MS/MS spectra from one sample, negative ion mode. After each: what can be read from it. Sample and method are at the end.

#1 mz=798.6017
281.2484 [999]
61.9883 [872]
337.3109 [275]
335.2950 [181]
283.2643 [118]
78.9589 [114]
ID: Ion formula C45H85NO8P-; adduct and structure open. Likely class: Glycerophospholipids. Confidence 0.97. Collision energy 27.5.
Annotated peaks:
337.3109 C22H41O2-
335.2950 C22H39O2-
283.2643 C18H35O2-
281.2484 C18H33O2-
78.9589 O3P-

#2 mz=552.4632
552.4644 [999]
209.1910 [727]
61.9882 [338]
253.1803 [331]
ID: Ion formula C33H62NO5-; adduct and structure open. Confidence 0.96. Collision energy 27.5.
Annotated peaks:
552.4644 precursor
253.1803 C15H25O3-
209.1910 C14H25O-

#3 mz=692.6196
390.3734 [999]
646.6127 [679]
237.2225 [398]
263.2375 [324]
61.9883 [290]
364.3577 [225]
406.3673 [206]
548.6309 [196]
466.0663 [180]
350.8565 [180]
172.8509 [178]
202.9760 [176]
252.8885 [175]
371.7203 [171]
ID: Ion formula C43H82NO5-; adduct and structure open. Likely class: Sphingolipids. Confidence 0.99. Collision energy 27.5.
Annotated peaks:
646.6127 C42H80NO3- (CH2O2 lost)
390.3734 C26H48NO-
364.3577 C24H46NO-
263.2375 C18H31O-
237.2225 C16H29O-

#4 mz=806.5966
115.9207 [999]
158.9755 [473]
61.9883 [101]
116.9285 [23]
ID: Not annotated. Collision energy 27.5.

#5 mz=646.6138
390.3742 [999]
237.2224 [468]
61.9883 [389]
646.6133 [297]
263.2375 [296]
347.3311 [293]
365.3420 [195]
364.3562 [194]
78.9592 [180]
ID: Ion formula C42H80NO3-; adduct and structure open. Likely class: Sphingolipids. Confidence 1.00. Collision energy 27.5.
Annotated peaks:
646.6133 precursor
390.3742 C26H48NO-
365.3420 C24H45O2-
347.3311 C24H43O-
263.2375 C18H31O-
237.2224 C16H29O-

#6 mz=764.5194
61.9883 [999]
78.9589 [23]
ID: Unassigned. Collision energy 27.5.

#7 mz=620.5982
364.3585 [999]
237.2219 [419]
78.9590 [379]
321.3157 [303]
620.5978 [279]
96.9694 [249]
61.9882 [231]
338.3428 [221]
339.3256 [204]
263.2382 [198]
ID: Ion formula C40H78NO3-; adduct and structure open. Likely class: Sphingolipids. Confidence 1.00. Collision energy 27.5.
Annotated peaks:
620.5978 precursor
364.3585 C24H46NO-
338.3428 C22H44NO-
321.3157 C22H41O-
263.2382 C18H31O-
237.2219 C16H29O-

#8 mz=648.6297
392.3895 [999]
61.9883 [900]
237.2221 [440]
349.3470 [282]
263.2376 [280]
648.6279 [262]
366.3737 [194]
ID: Ion formula C42H82NO3-; adduct and structure open. Likely class: Sphingolipids. Confidence 1.00. Collision energy 27.5.
Annotated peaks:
648.6279 precursor
392.3895 C26H50NO-
366.3737 C24H48NO-
349.3470 C24H45O-
263.2376 C18H31O-
237.2221 C16H29O-

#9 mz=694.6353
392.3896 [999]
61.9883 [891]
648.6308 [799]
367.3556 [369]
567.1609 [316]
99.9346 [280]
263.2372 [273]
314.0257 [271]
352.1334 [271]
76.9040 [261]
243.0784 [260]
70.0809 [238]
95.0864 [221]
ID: Ion formula C43H84NO5-; adduct and structure open. Likely class: Sphingolipids. Confidence 0.99. Collision energy 27.5.
Annotated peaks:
648.6308 C42H82NO3- (CH2O2 lost)
392.3896 C26H50NO-
263.2372 C18H31O-
95.0864 C7H11-

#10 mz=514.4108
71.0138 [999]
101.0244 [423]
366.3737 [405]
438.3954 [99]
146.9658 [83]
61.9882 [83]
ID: Formula only (level 4): ion C29H56NO6-; adduct uncertain. Collision energy 27.5.
Annotated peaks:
438.3954 C27H52NO3- (C2H4O3 lost)
366.3737 C24H48NO- (C5H8O5 lost)
101.0244 C4H5O3-
71.0138 C3H3O2-

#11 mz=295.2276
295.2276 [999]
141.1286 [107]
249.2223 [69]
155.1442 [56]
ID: Ion formula C18H31O3-; adduct and structure open. Likely class: Fatty Acyls. Confidence 0.99. Collision energy 27.5.
Annotated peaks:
295.2276 precursor
249.2223 C17H29O- (CH2O2 lost)
155.1442 C10H19O- (C8H12O2 lost)
141.1286 C9H17O- (C9H14O2 lost)

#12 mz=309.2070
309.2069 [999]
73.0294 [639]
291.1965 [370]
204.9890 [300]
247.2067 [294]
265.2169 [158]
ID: C18H29O4-; most likely C18H30O4 as [M-H]-. No structure assigned. Confidence 0.99. Collision energy 27.5.
Annotated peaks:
309.2069 precursor
291.1965 C18H27O3- (H2O lost)
265.2169 C17H29O2- (CO2 lost)
247.2067 C17H27O- (CH2O3 lost)
73.0294 C3H5O2-

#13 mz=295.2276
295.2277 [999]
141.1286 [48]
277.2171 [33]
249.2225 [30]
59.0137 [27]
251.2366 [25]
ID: Ion formula C18H31O3-; adduct and structure open. Confidence 1.00. Collision energy 27.5.
Annotated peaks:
295.2277 precursor
277.2171 C18H29O2- (H2O lost)
249.2225 C17H29O- (CH2O2 lost)
141.1286 C9H17O- (C9H14O2 lost)
59.0137 C2H3O2-

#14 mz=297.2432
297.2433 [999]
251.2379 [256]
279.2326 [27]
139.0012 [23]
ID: Ion formula C18H33O3-; adduct and structure open. Confidence 1.00. Collision energy 27.5.
Annotated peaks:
297.2433 precursor
279.2326 C18H31O2- (H2O lost)
251.2379 C17H31O- (CH2O2 lost)

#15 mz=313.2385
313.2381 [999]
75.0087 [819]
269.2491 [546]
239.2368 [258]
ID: Ion formula C18H33O4-; adduct and structure open. Confidence 0.99. Collision energy 27.5.
Annotated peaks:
313.2381 precursor
269.2491 C17H33O2- (CO2 lost)
75.0087 C2H3O3-
